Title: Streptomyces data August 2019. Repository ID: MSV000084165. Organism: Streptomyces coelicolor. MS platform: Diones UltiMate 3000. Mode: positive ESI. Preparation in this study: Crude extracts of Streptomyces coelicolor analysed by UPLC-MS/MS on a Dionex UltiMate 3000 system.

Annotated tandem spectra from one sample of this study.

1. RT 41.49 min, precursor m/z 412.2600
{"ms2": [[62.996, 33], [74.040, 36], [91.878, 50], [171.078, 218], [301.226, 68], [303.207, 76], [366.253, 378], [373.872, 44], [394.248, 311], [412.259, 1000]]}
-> Level 4: C24H33N3O3 | [M+H]+.
Peak assignments: m/z 412.259 precursor; m/z 394.248 C24H32N3O2+ (loss of H2O); m/z 366.253 C23H32N3O+ (loss of CH2O2); m/z 303.207 C18H27N2O2+; m/z 301.226 C19H29N2O+

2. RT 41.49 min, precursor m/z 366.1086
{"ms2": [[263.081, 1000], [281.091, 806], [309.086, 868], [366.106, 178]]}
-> Ion C19H16N3O5+, likely [M+H]+ of C19H15N3O5; structure open.
Peak assignments: m/z 366.106 precursor; m/z 309.086 C17H13N2O4+ (loss of C2H3NO); m/z 281.091 C16H13N2O3+ (loss of C3H3NO2); m/z 263.081 C16H11N2O2+
Ranked candidates for C19H15N3O5 [M+H]+: 18% O=C(O)CNC(=O)c1cc2c([nH]c3ccccc32)c(-c2ccc(CO)o2)n1 (in silico); 82% none of these

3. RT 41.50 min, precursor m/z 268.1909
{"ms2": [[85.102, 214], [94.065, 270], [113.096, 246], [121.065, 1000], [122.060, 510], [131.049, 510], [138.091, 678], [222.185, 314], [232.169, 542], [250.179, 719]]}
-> Ion formula C15H26NO3+; adduct and structure open.
Peak assignments: m/z 250.179 C15H24NO2+ (loss of H2O); m/z 232.169 C15H22NO+ (loss of 2 H2O); m/z 222.185 C14H24NO+ (loss of CH2O2); m/z 138.091 C8H12NO+; m/z 131.049 C9H7O+; m/z 122.060 C7H8NO+; m/z 121.065 C8H9O+; m/z 113.096 C7H13O+; m/z 94.065 C6H8N+; m/z 85.102 C6H13+

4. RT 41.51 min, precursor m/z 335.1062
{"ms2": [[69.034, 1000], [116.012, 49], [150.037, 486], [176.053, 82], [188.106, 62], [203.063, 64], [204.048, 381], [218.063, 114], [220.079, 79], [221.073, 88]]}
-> Ion formula C16H19N2O4S+; adduct and structure open.
Peak assignments: m/z 221.073 C11H13N2OS+; m/z 220.079 C12H14NOS+; m/z 218.063 C12H12NOS+; m/z 204.048 C11H10NOS+; m/z 203.063 C11H11N2S+; m/z 188.106 C12H14NO+; m/z 176.053 C10H10NS+; m/z 150.037 C8H8NS+; m/z 69.034 C4H5O+

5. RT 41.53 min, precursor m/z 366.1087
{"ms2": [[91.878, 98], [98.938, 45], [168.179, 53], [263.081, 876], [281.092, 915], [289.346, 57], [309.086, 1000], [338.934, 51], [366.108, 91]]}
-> Ion C19H16N3O5+, likely [M+H]+ of C19H15N3O5; structure open.
Peak assignments: m/z 366.108 precursor; m/z 309.086 C17H13N2O4+ (loss of C2H3NO); m/z 281.092 C16H13N2O3+ (loss of C3H3NO2); m/z 263.081 C16H11N2O2+
Ranked candidates for C19H15N3O5 [M+H]+: 18% O=C(O)CNC(=O)c1cc2c([nH]c3ccccc32)c(-c2ccc(CO)o2)n1 (in silico); 82% none of these

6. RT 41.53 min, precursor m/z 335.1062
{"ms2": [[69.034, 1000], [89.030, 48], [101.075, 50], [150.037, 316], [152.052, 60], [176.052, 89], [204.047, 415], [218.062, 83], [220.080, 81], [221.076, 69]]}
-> Ion formula C16H19N2O4S+; adduct and structure open.
Peak assignments: m/z 221.076 C11H13N2OS+; m/z 220.080 C12H14NOS+; m/z 218.062 C12H12NOS+; m/z 204.047 C11H10NOS+; m/z 176.052 C10H10NS+; m/z 152.052 C8H10NS+; m/z 150.037 C8H8NS+; m/z 69.034 C4H5O+

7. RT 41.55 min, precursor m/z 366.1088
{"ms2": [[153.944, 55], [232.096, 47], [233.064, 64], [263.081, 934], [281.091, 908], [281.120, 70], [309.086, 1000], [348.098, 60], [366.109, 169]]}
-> Ion C19H16N3O5+, likely [M+H]+ of C19H15N3O5; structure open.
Peak assignments: m/z 366.109 precursor; m/z 348.098 C19H14N3O4+ (loss of H2O); m/z 309.086 C17H13N2O4+ (loss of C2H3NO); m/z 281.091 C16H13N2O3+ (loss of C3H3NO2); m/z 263.081 C16H11N2O2+
Ranked candidates for C19H15N3O5 [M+H]+: 18% O=C(O)CNC(=O)c1cc2c([nH]c3ccccc32)c(-c2ccc(CO)o2)n1 (in silico); 82% none of these

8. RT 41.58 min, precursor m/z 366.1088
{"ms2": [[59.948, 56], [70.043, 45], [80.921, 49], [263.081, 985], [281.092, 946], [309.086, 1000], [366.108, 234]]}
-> Ion C19H16N3O5+, likely [M+H]+ of C19H15N3O5; structure open.
Peak assignments: m/z 366.108 precursor; m/z 309.086 C17H13N2O4+ (loss of C2H3NO); m/z 281.092 C16H13N2O3+ (loss of C3H3NO2); m/z 263.081 C16H11N2O2+
Ranked candidates for C19H15N3O5 [M+H]+: 18% O=C(O)CNC(=O)c1cc2c([nH]c3ccccc32)c(-c2ccc(CO)o2)n1 (in silico); 82% none of these

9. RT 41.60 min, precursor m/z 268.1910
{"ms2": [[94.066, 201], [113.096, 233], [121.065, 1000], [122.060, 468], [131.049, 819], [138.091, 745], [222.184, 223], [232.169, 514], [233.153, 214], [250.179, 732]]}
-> Ion formula C15H26NO3+; adduct and structure open.
Peak assignments: m/z 250.179 C15H24NO2+ (loss of H2O); m/z 233.153 C15H21O2+ (loss of H2O + NH3); m/z 232.169 C15H22NO+ (loss of 2 H2O); m/z 222.184 C14H24NO+ (loss of CH2O2); m/z 138.091 C8H12NO+; m/z 131.049 C9H7O+; m/z 122.060 C7H8NO+; m/z 121.065 C8H9O+; m/z 113.096 C7H13O+; m/z 94.066 C6H8N+

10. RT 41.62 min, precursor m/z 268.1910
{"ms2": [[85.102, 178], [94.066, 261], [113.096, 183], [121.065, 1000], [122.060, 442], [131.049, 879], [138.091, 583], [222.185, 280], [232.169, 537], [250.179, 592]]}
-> Ion formula C15H26NO3+; adduct and structure open.
Peak assignments: m/z 250.179 C15H24NO2+ (loss of H2O); m/z 232.169 C15H22NO+ (loss of 2 H2O); m/z 222.185 C14H24NO+ (loss of CH2O2); m/z 138.091 C8H12NO+; m/z 131.049 C9H7O+; m/z 122.060 C7H8NO+; m/z 121.065 C8H9O+; m/z 113.096 C7H13O+; m/z 94.066 C6H8N+; m/z 85.102 C6H13+

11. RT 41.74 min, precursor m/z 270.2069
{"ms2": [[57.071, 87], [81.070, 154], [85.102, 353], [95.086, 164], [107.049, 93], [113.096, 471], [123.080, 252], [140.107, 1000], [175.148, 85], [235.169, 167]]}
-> Ion C15H28NO3+, likely [M+H]+ of C15H27NO3; structure open.
Peak assignments: m/z 235.169 C15H23O2+ (loss of H2O + NH3); m/z 175.148 C13H19+ (loss of C2H9NO3); m/z 140.107 C8H14NO+; m/z 123.080 C8H11O+; m/z 113.096 C7H13O+; m/z 107.049 C7H7O+; m/z 95.086 C7H11+; m/z 85.102 C6H13+; m/z 81.070 C6H9+; m/z 57.071 C4H9+

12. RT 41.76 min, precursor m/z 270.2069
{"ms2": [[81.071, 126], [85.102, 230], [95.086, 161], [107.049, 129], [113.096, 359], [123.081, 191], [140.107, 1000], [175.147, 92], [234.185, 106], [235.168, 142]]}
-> Ion C15H28NO3+, likely [M+H]+ of C15H27NO3; structure open.
Peak assignments: m/z 235.168 C15H23O2+ (loss of H2O + NH3); m/z 234.185 C15H24NO+ (loss of 2 H2O); m/z 175.147 C13H19+ (loss of C2H9NO3); m/z 140.107 C8H14NO+; m/z 123.081 C8H11O+; m/z 113.096 C7H13O+; m/z 107.049 C7H7O+; m/z 95.086 C7H11+; m/z 85.102 C6H13+; m/z 81.071 C6H9+

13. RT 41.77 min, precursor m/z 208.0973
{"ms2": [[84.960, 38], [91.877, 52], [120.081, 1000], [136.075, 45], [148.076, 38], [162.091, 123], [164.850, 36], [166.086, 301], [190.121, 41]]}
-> C11H13NO3, seen as [M+H]+. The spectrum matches N-acetylphenylalanine, CC(=O)NC(Cc1ccccc1)C(=O)O (MSI level 2). Regioisomers cannot be ruled out by MS2.
Peak assignments: m/z 166.086 C9H12NO2+ (loss of C2H2O); m/z 162.091 C10H12NO+ (loss of CH2O2); m/z 120.081 C8H10N+ phenylalanine immonium

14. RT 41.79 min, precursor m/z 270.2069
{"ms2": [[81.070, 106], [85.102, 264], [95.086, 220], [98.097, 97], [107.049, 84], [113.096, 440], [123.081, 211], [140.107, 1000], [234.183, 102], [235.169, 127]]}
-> Ion C15H28NO3+, likely [M+H]+ of C15H27NO3; structure open.
Peak assignments: m/z 235.169 C15H23O2+ (loss of H2O + NH3); m/z 234.183 C15H24NO+ (loss of 2 H2O); m/z 140.107 C8H14NO+; m/z 123.081 C8H11O+; m/z 113.096 C7H13O+; m/z 107.049 C7H7O+; m/z 98.097 C6H12N+; m/z 95.086 C7H11+; m/z 85.102 C6H13+; m/z 81.070 C6H9+

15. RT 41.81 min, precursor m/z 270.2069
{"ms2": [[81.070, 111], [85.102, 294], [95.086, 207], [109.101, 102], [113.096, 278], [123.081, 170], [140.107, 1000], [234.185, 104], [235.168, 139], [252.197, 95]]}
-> Ion C15H28NO3+, likely [M+H]+ of C15H27NO3; structure open.
Peak assignments: m/z 252.197 C15H26NO2+ (loss of H2O); m/z 235.168 C15H23O2+ (loss of H2O + NH3); m/z 234.185 C15H24NO+ (loss of 2 H2O); m/z 140.107 C8H14NO+; m/z 123.081 C8H11O+; m/z 113.096 C7H13O+; m/z 109.101 C8H13+; m/z 95.086 C7H11+; m/z 85.102 C6H13+; m/z 81.070 C6H9+

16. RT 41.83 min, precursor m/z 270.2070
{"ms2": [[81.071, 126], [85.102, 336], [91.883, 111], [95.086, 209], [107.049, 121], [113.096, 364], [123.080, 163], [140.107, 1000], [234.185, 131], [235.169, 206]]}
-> Ion C15H28NO3+, likely [M+H]+ of C15H27NO3; structure open.
Peak assignments: m/z 235.169 C15H23O2+ (loss of H2O + NH3); m/z 234.185 C15H24NO+ (loss of 2 H2O); m/z 140.107 C8H14NO+; m/z 123.080 C8H11O+; m/z 113.096 C7H13O+; m/z 107.049 C7H7O+; m/z 95.086 C7H11+; m/z 85.102 C6H13+; m/z 81.071 C6H9+

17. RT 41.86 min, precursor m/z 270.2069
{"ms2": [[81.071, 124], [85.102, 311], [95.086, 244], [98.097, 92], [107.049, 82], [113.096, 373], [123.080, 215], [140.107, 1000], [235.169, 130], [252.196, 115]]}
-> Ion C15H28NO3+, likely [M+H]+ of C15H27NO3; structure open.
Peak assignments: m/z 252.196 C15H26NO2+ (loss of H2O); m/z 235.169 C15H23O2+ (loss of H2O + NH3); m/z 140.107 C8H14NO+; m/z 123.080 C8H11O+; m/z 113.096 C7H13O+; m/z 107.049 C7H7O+; m/z 98.097 C6H12N+; m/z 95.086 C7H11+; m/z 85.102 C6H13+; m/z 81.071 C6H9+

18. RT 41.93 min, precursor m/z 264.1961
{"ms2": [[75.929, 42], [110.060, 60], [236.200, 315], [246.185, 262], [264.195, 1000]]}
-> Ion formula C16H26NO2+; adduct and structure open.
Peak assignments: m/z 264.195 precursor; m/z 246.185 C16H24NO+ (loss of H2O); m/z 236.200 C15H26NO+ (loss of CO); m/z 110.060 C6H8NO+

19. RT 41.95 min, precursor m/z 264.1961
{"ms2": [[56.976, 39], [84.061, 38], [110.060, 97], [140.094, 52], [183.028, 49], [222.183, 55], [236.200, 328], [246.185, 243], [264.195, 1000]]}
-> Ion formula C16H26NO2+; adduct and structure open.
Peak assignments: m/z 264.195 precursor; m/z 246.185 C16H24NO+ (loss of H2O); m/z 236.200 C15H26NO+ (loss of CO); m/z 222.183 C14H24NO+ (loss of C2H2O); m/z 110.060 C6H8NO+

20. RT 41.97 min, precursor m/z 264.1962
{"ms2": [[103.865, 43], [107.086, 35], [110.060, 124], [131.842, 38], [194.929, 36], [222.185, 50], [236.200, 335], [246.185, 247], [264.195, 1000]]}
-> Ion formula C16H26NO2+; adduct and structure open.
Peak assignments: m/z 264.195 precursor; m/z 246.185 C16H24NO+ (loss of H2O); m/z 236.200 C15H26NO+ (loss of CO); m/z 222.185 C14H24NO+ (loss of C2H2O); m/z 110.060 C6H8NO+; m/z 107.086 C8H11+

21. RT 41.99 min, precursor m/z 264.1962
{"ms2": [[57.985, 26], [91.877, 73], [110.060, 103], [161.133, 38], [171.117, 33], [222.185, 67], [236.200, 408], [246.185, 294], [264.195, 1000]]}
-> Ion formula C16H26NO2+; adduct and structure open.
Peak assignments: m/z 264.195 precursor; m/z 246.185 C16H24NO+ (loss of H2O); m/z 236.200 C15H26NO+ (loss of CO); m/z 222.185 C14H24NO+ (loss of C2H2O); m/z 171.117 C13H15+ (loss of C3H11NO2); m/z 161.133 C12H17+; m/z 110.060 C6H8NO+

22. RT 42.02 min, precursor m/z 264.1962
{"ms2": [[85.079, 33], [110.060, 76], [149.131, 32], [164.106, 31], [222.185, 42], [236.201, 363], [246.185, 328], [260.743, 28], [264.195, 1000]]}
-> Ion formula C16H26NO2+; adduct and structure open.
Peak assignments: m/z 264.195 precursor; m/z 246.185 C16H24NO+ (loss of H2O); m/z 236.201 C15H26NO+ (loss of CO); m/z 222.185 C14H24NO+ (loss of C2H2O); m/z 164.106 C10H14NO+; m/z 149.131 C11H17+; m/z 110.060 C6H8NO+

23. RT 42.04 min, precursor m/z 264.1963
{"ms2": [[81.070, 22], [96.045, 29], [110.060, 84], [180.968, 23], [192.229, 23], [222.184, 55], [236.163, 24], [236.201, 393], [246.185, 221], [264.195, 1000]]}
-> Ion formula C16H26NO2+; adduct and structure open.
Peak assignments: m/z 264.195 precursor; m/z 246.185 C16H24NO+ (loss of H2O); m/z 236.201 C15H26NO+ (loss of CO); m/z 236.163 C14H22NO2+ (loss of C2H4); m/z 222.184 C14H24NO+ (loss of C2H2O); m/z 110.060 C6H8NO+; m/z 96.045 C5H6NO+; m/z 81.070 C6H9+

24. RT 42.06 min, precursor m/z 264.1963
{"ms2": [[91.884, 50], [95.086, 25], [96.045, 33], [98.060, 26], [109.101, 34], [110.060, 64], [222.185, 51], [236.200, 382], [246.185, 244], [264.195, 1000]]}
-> Ion formula C16H26NO2+; adduct and structure open.
Peak assignments: m/z 264.195 precursor; m/z 246.185 C16H24NO+ (loss of H2O); m/z 236.200 C15H26NO+ (loss of CO); m/z 222.185 C14H24NO+ (loss of C2H2O); m/z 110.060 C6H8NO+; m/z 109.101 C8H13+; m/z 98.060 C5H8NO+; m/z 96.045 C5H6NO+; m/z 95.086 C7H11+

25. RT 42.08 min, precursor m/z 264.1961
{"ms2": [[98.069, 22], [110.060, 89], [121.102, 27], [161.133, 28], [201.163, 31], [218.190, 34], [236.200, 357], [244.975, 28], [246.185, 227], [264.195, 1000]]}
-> Ion formula probably C16H26NO2+.
Peak assignments: m/z 264.195 precursor; m/z 246.185 C16H24NO+ (loss of H2O); m/z 236.200 C15H26NO+ (loss of CO); m/z 218.190 C15H24N+ (loss of CH2O2); m/z 201.163 C15H21+ (loss of CH5NO2); m/z 161.133 C12H17+; m/z 121.102 C9H13+; m/z 110.060 C6H8NO+

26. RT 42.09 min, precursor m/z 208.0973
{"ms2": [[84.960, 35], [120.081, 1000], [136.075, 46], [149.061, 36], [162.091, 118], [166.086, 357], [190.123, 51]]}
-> Level 2: N-acetylphenylalanine | C11H13NO3 | [M+H]+ | CC(=O)NC(Cc1ccccc1)C(=O)O.
Peak assignments: m/z 166.086 C9H12NO2+ (loss of C2H2O); m/z 162.091 C10H12NO+ (loss of CH2O2); m/z 149.061 C9H9O2+ from *C(Cc1ccccc1)C(=O)O; m/z 120.081 C8H10N+ phenylalanine immonium

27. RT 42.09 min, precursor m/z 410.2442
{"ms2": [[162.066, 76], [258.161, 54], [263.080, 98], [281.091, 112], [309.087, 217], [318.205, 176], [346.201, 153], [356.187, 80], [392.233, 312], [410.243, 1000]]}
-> No confident match or formula.

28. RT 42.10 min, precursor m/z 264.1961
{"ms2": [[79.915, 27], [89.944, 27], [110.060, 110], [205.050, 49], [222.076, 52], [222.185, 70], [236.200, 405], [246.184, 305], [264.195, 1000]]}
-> Ion formula C16H26NO2+; adduct and structure open.
Peak assignments: m/z 264.195 precursor; m/z 246.184 C16H24NO+ (loss of H2O); m/z 236.200 C15H26NO+ (loss of CO); m/z 222.185 C14H24NO+ (loss of C2H2O); m/z 110.060 C6H8NO+

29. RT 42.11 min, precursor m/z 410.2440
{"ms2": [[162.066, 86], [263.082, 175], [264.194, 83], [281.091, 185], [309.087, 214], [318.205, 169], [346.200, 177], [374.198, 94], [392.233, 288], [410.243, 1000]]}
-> Unknown.

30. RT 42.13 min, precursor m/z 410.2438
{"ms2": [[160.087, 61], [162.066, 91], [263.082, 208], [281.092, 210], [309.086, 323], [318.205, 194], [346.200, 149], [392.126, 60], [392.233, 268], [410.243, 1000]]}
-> No confident match or formula.

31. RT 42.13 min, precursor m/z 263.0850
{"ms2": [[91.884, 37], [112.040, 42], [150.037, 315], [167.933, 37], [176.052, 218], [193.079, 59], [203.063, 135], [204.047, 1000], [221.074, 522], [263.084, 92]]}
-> Ion formula probably C13H15N2O2S+.
Peak assignments: m/z 263.084 precursor; m/z 221.074 C11H13N2OS+ (loss of C2H2O); m/z 204.047 C11H10NOS+ (loss of C2H5NO); m/z 203.063 C11H11N2S+ (loss of C2H4O2); m/z 193.079 C10H13N2S+ (loss of C3H2O2); m/z 176.052 C10H10NS+ (loss of C3H5NO2); m/z 150.037 C8H8NS+; m/z 112.040 C5H6NO2+

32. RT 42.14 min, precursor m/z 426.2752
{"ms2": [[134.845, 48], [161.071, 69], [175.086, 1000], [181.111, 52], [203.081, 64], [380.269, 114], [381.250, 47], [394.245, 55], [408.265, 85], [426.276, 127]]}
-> Ion formula C25H36N3O3+; adduct and structure open.
Peak assignments: m/z 426.276 precursor; m/z 408.265 C25H34N3O2+ (loss of H2O); m/z 394.245 C24H32N3O2+ (loss of CH4O); m/z 381.250 C24H33N2O2+ (loss of CH3NO); m/z 380.269 C24H34N3O+ (loss of CH2O2); m/z 203.081 C11H11N2O2+; m/z 175.086 C10H11N2O+; m/z 161.071 C9H9N2O+

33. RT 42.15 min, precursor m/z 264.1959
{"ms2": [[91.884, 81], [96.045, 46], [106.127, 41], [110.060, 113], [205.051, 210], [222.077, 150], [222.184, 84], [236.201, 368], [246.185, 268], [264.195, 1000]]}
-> Ion formula C16H26NO2+; adduct and structure open.
Peak assignments: m/z 264.195 precursor; m/z 246.185 C16H24NO+ (loss of H2O); m/z 236.201 C15H26NO+ (loss of CO); m/z 222.184 C14H24NO+ (loss of C2H2O); m/z 110.060 C6H8NO+; m/z 96.045 C5H6NO+

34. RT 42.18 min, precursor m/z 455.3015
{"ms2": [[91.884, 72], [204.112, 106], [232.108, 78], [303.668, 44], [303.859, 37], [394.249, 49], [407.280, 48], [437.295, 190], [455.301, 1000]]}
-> Not annotated.

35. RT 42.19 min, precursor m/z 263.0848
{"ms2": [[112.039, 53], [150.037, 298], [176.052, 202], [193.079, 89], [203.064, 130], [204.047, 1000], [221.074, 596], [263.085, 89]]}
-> Ion formula probably C13H15N2O2S+.
Peak assignments: m/z 263.085 precursor; m/z 221.074 C11H13N2OS+ (loss of C2H2O); m/z 204.047 C11H10NOS+ (loss of C2H5NO); m/z 203.064 C11H11N2S+ (loss of C2H4O2); m/z 193.079 C10H13N2S+ (loss of C3H2O2); m/z 176.052 C10H10NS+ (loss of C3H5NO2); m/z 150.037 C8H8NS+; m/z 112.039 C5H6NO2+

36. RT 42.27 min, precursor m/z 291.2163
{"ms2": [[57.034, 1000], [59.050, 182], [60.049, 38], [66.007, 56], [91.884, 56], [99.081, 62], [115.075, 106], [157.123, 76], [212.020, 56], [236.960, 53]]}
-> Ion C15H31O5+, likely [M+H]+ of C15H30O5; structure open. Likely class: Organooxygen compounds.
Peak assignments: m/z 157.123 C9H17O2+; m/z 115.075 C6H11O2+; m/z 99.081 C6H11O+; m/z 59.050 C3H7O+; m/z 57.034 C3H5O+
Ranked candidates: 34% C=CCOCC(C)OCC(C)OCC(C)OCC(C)O as [M+H]+; 12% 2-[2-[2-(2-prop-2-enoxypropoxy)propoxy]propoxy]propan-1-ol, C=CCOC(C)COC(C)COC(C)COC(C)CO as [M+H]+; 7% PPG (5), CC(O)COC(C)COC(C)COC(C)COC(C)CO as [M+H-H2O]+; 47% none of these

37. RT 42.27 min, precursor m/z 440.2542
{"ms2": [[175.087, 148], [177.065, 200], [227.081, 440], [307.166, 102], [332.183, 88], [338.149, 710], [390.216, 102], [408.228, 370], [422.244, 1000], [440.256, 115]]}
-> Ion formula C25H34N3O4+; adduct and structure open.
Peak assignments: m/z 440.256 precursor; m/z 422.244 C25H32N3O3+ (loss of H2O); m/z 408.228 C24H30N3O3+ (loss of CH4O); m/z 390.216 C24H28N3O2+ (loss of CH6O2); m/z 338.149 C19H20N3O3+; m/z 332.183 C19H26NO4+; m/z 227.081 C13H11N2O2+; m/z 177.065 C9H9N2O2+; m/z 175.087 C10H11N2O+

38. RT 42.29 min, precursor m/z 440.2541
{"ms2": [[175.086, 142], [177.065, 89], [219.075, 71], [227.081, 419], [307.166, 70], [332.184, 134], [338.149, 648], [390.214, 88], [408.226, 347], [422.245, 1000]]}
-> Ion formula C25H34N3O4+; adduct and structure open.
Peak assignments: m/z 422.245 C25H32N3O3+ (loss of H2O); m/z 408.226 C24H30N3O3+ (loss of CH4O); m/z 390.214 C24H28N3O2+ (loss of CH6O2); m/z 338.149 C19H20N3O3+; m/z 332.184 C19H26NO4+; m/z 307.166 C16H23N2O4+; m/z 227.081 C13H11N2O2+; m/z 219.075 C11H11N2O3+; m/z 177.065 C9H9N2O2+; m/z 175.086 C10H11N2O+
